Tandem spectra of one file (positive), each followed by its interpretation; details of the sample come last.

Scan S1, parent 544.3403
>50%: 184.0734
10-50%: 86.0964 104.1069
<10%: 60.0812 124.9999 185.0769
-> [M+H]+ of LPC 20:4, C28H50NO7P (rule-based lipid annotation). Observed at 5.1 min.

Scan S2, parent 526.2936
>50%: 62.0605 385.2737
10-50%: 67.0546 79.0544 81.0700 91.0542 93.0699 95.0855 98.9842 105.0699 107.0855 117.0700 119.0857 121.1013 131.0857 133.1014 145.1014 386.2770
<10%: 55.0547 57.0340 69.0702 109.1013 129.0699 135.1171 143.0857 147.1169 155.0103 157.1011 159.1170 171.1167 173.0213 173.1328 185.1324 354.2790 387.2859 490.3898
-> Assigned ions: 93.0699 C7H9+, 91.0542 C7H7+, 81.0700 C6H9+, 79.0544 C6H7+, 67.0546 C5H7+, 62.0605 C2H8NO+. LPE 22:6, C27H44NO7P, [M+H]+; lysophosphatidylethanolamine by its class-specific fragments. Observed at 5.1 min.

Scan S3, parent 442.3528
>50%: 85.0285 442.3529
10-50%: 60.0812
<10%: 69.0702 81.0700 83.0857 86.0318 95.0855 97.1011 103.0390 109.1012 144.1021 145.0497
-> Level 3: CAR 18:1;O | C25H47NO5 | [M+H]+. Observed at 5.1 min.

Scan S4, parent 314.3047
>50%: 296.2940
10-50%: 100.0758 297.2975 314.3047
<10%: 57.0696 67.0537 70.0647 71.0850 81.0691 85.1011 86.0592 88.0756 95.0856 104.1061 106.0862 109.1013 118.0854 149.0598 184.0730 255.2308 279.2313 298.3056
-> Fragment formulas: 296.2940 C19H38NO+, 100.0758 C5H10NO+, 86.0592 C4H8NO+. Ion C19H40NO2+, likely [M+H]+ of C19H39NO2; structure open. Observed at 5.1 min.

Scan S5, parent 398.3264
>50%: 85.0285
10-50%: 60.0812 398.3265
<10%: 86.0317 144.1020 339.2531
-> Ion formula C23H44NO4+; adduct and structure open. Observed at 5.1 min.

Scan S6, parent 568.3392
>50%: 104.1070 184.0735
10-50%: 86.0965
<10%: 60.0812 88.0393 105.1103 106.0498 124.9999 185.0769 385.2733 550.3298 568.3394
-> LPC 22:6, C30H50NO7P, [M+H]+; lysophosphatidylcholine by its class-specific fragments. The chain is known only by its carbons and double bonds. Observed at 5.1 min.

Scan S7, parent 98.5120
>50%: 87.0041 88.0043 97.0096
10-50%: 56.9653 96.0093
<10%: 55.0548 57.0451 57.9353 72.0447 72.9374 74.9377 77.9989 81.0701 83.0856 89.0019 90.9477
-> Unknown. Observed at 5.1 min.

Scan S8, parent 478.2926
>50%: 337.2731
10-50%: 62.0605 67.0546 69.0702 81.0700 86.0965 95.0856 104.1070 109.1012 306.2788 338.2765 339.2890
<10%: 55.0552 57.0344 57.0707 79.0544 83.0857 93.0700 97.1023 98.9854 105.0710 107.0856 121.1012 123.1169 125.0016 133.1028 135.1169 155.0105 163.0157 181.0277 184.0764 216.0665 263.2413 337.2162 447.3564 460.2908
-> Ion formula C23H45NO7P+; adduct and structure open. Observed at 5.1 min.

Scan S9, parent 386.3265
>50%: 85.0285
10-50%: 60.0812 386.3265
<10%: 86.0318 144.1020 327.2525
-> Assigned ions: 327.2525 C19H35O4+, 85.0285 C4H5O2+, 60.0812 C3H10N+. [M+H]+ of CAR 15:0, C22H43NO4 (rule-based lipid annotation). Observed at 5.1 min.

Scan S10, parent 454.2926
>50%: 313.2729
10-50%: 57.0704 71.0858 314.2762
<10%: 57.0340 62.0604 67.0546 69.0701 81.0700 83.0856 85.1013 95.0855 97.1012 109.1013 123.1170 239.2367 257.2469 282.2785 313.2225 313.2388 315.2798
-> lysophosphatidylethanolamine; LPE 16:0; C21H44NO7P; [M+H]+. Observed at 5.1 min.

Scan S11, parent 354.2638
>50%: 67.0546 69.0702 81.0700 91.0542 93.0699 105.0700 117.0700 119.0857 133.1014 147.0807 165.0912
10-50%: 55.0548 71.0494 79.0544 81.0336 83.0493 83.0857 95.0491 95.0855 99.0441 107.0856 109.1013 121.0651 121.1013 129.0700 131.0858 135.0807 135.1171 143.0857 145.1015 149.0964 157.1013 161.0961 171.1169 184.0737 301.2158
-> Ion C20H36NO4+, likely [M+NH4]+ of C20H32O4; structure open. Likely class: Fatty Acyls. Observed at 5.1 min.

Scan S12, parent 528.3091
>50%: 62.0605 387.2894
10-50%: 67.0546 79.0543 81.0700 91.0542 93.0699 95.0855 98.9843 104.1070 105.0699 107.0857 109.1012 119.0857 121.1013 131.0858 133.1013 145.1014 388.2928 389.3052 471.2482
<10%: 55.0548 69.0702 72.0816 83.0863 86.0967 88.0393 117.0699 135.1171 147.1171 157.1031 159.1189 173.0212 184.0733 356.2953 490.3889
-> Ion formula C27H47NO7P+; adduct and structure open. Observed at 5.1 min.

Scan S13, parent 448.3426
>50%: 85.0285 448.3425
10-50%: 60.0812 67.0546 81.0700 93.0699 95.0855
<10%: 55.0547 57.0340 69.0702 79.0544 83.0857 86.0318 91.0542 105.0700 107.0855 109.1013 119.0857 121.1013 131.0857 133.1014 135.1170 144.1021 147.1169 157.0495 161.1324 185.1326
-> C27H45NO4, seen as [M+H]+: CAR 20:4. Observed at 5.2 min.

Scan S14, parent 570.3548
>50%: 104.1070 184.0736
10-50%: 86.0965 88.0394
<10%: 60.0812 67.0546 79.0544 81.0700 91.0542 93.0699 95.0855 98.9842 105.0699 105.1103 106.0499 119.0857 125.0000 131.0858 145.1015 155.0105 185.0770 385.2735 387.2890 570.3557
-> LPC 22:5, C30H52NO7P, [M+H]+; lysophosphatidylcholine by its class-specific fragments. Observed at 5.2 min.

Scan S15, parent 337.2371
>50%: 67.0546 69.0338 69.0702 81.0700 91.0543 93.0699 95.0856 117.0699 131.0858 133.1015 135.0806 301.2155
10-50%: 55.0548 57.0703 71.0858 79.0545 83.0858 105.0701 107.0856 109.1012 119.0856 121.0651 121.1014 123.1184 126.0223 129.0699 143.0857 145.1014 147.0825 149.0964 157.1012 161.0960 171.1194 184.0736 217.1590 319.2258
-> Fragments: 117.0699 C9H9+, 93.0699 C7H9+, 81.0700 C6H9+. Tentative: 14-hydroxy-14-(hydroxymethyl)-5,9-dimethyltetracyclo[11.2.1.0,.0,]hexadecane-5-carboxylic acid (C20H32O4, [M+H]+), CC1(C(=O)O)CCCC2(C)C3CCC4CC3(CCC12)CC4(O)CO, or a close isomer. The isomer PGB1 (CCCCCC(O)C=CC1=C(CCCCCCC(=O)O)C(=O)CC1) fits about as well. Observed at 5.2 min.

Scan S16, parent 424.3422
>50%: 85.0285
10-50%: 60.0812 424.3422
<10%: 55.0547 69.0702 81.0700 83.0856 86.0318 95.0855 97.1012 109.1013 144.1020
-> Ion formula C25H46NO4+; adduct and structure open. Observed at 5.2 min.

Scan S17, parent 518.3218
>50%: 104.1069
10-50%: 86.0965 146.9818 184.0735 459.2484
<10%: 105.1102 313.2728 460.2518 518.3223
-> Fragment formulas: 459.2484 C21H41NaO7P+, 104.1069 C5H14NO+. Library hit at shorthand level: LPC 16:0 | C24H50NO7P | [M+Na]+. Observed at 5.2 min.

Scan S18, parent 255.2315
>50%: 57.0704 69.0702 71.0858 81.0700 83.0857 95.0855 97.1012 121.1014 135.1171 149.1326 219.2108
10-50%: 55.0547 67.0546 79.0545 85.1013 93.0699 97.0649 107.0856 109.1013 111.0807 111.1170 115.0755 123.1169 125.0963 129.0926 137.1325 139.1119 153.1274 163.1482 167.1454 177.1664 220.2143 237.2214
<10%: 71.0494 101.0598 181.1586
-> Fragments: 83.0857 C6H11+, 57.0704 C4H9+. Ion formula C16H31O2+; adduct and structure open. Likely class: Fatty Acyls. Observed at 5.2 min.

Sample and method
Organism or sample type: Mus musculus
Instrument: Q-Exactive
Preparation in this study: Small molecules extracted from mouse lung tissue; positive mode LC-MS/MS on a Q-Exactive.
This injection: material: lung tissue; method: positive mode LC-MS/MS, Q-Exactive; medium: high-fat diet; genotype: LDLR knockout
Title: Mouse Lung Tissue Extract
Keywords: Mouse, Lung
